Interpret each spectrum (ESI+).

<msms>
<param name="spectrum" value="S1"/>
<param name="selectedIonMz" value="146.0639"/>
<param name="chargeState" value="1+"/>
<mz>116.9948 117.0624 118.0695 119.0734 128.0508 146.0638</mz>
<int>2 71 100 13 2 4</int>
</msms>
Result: The ion is C6H12NOS+. Eluted at 188 s.
Candidates, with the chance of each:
3-(ethylamino)thiolan-2-one, CCNC1CCSC1=O as [M+H]+: 9%
Ethionine, CCSCCC(N)C(=O)O as [M+H-H2O]+: 3%
not listed: 88%
Peak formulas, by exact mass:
118.0695: C5H12NS+
146.0638: precursor

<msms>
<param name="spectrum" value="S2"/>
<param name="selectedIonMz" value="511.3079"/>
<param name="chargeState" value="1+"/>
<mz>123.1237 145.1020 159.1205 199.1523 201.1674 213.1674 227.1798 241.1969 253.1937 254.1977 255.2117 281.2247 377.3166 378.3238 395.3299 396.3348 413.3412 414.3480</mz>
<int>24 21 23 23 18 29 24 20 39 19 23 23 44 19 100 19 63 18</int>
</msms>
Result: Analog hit: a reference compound | CC(CCCC(C)(O)COS(=O)(=O)O)C1CCC2C3C(O)CC4CC(O)CCC4(C)C3CC(O)C12C | [M+H-2H2O]+ | delta +14.0157 | +CH2. That gives C28H47O6S+. Suggests one more CH2 (methylated form or homolog). The link is tentative. Eluted at 306 s.
Peak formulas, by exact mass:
145.1020: C11H13+
159.1205: C9H19S+
199.1523: C12H23S+
201.1674: C12H25S+
213.1674: C13H25S+
253.1937: C19H25+
281.2247: C21H29+
395.3299: C25H47OS+
413.3412: C28H45O2+

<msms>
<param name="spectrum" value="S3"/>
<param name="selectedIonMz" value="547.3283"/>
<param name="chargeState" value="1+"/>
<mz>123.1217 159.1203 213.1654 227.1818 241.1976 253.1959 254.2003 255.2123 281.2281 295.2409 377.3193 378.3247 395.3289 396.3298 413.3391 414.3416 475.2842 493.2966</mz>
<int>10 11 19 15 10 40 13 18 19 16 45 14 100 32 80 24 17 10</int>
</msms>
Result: Level 3: related to the [M+H]+ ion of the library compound, CC(CCCC(C)(O)COS(=O)(=O)O)C1CCC2C3C(O)CC4CC(O)CCC4(C)C3CC(O)C12C, with +CH2 (+14.0157 Da). That gives C28H50O8S ([M+H]+). Most simply one more CH2 (methylated form or homolog), position undetermined. The link is tentative. Eluted at 307 s.
Peak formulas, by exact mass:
159.1203: C9H19S+
227.1818: C14H27S+
295.2409: C22H31+
377.3193: C25H45S+
395.3289: C25H47OS+
475.2842: C28H43O4S+
493.2966: C28H45O5S+

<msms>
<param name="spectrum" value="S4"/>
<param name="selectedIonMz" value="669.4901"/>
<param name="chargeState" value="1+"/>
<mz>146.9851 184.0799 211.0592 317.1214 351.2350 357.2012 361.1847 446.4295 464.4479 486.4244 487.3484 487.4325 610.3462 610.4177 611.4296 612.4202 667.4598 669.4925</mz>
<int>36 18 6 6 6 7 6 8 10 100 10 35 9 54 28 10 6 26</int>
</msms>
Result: Likely formula C35H71N2O6P ([M+Na]+, ion C35H71N2NaO6P+). Eluted at 443 s.
Peak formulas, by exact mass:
146.9851: C4H4O4P+
351.2350: C24H31O2+
446.4295: C28H57NNaO+
610.4177: C32H62NNaO6P+
669.4925: precursor

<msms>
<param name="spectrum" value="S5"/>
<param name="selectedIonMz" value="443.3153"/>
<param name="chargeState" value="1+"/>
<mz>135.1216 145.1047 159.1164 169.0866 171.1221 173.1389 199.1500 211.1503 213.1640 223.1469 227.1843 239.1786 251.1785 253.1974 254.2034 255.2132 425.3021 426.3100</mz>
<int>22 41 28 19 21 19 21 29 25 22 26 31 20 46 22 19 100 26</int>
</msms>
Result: The ion is C28H43O4+. Eluted at 313 s.
Peak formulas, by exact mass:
159.1164: C12H15+
169.0866: C9H13O3+
199.1500: C15H19+
211.1503: C16H19+
213.1640: C16H21+
223.1469: C17H19+
239.1786: C18H23+
251.1785: C19H23+
253.1974: C19H25+
255.2132: C19H27+
425.3021: C28H41O3+

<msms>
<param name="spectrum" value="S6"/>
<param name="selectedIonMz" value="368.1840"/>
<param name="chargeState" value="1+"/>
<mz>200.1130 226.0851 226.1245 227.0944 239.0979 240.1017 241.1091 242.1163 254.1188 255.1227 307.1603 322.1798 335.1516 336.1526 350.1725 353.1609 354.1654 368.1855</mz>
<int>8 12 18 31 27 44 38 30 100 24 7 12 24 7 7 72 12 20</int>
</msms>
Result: The ion is C22H26NO4+. Eluted at 358 s.
Peak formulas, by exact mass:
226.0851: C14H12NO2+
226.1245: C15H16NO+
240.1017: C15H14NO2+
242.1163: C15H16NO2+
254.1188: C16H16NO2+
322.1798: C21H24NO2+
350.1725: C22H24NO3+
368.1855: precursor

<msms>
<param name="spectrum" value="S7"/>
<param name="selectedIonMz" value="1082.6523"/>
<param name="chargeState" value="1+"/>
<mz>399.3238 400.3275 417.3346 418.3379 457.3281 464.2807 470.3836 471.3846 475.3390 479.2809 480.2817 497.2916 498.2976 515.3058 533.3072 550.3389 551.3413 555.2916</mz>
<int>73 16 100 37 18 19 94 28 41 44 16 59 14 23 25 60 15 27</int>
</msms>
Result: The ion is C54H100NO16S2+. This ion alone may not settle the call. Eluted at 286 s.
Peak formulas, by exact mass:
457.3281: C29H45O4+

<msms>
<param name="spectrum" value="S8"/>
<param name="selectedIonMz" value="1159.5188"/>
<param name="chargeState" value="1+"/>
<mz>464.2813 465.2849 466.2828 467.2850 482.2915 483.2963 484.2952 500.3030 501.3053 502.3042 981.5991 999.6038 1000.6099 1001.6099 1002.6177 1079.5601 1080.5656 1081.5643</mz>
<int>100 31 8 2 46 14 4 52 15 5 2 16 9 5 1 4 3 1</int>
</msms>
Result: Formula only (level 4): ion ; adduct uncertain. Eluted at 211 s.

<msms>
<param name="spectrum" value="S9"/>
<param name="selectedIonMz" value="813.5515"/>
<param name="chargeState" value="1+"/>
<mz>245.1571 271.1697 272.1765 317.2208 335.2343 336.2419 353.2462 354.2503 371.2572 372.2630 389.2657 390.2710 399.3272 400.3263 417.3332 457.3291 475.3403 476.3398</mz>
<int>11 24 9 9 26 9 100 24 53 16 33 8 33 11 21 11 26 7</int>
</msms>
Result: The ion is C48H77O10+. Likely class: Steroids and steroid derivatives. Eluted at 281 s.
Peak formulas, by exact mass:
271.1697: C18H23O2+
335.2343: C24H31O+
353.2462: C24H33O2+
371.2572: C24H35O3+
389.2657: C24H37O4+
399.3272: C27H43O2+
417.3332: C27H45O3+
457.3291: C29H45O4+
475.3403: C29H47O5+

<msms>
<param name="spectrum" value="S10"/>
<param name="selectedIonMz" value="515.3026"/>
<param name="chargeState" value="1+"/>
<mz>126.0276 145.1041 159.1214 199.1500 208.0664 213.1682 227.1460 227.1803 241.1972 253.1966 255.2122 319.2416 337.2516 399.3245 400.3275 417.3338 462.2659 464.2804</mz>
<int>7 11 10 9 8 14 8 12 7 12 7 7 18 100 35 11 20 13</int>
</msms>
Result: The ion is C27H47O7S+. Eluted at 267 s.
Peak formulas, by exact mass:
145.1041: C8H17S+
159.1214: C9H19S+
213.1682: C13H25S+
227.1460: C13H23OS+
399.3245: C24H47O2S+
417.3338: C27H45O3+

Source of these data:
Source given for the study: animalia
Acquired on: maXis
Preparation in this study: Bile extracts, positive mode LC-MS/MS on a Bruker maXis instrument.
Method: positive mode LC-MS/MS, maXis
Material: bile
Project: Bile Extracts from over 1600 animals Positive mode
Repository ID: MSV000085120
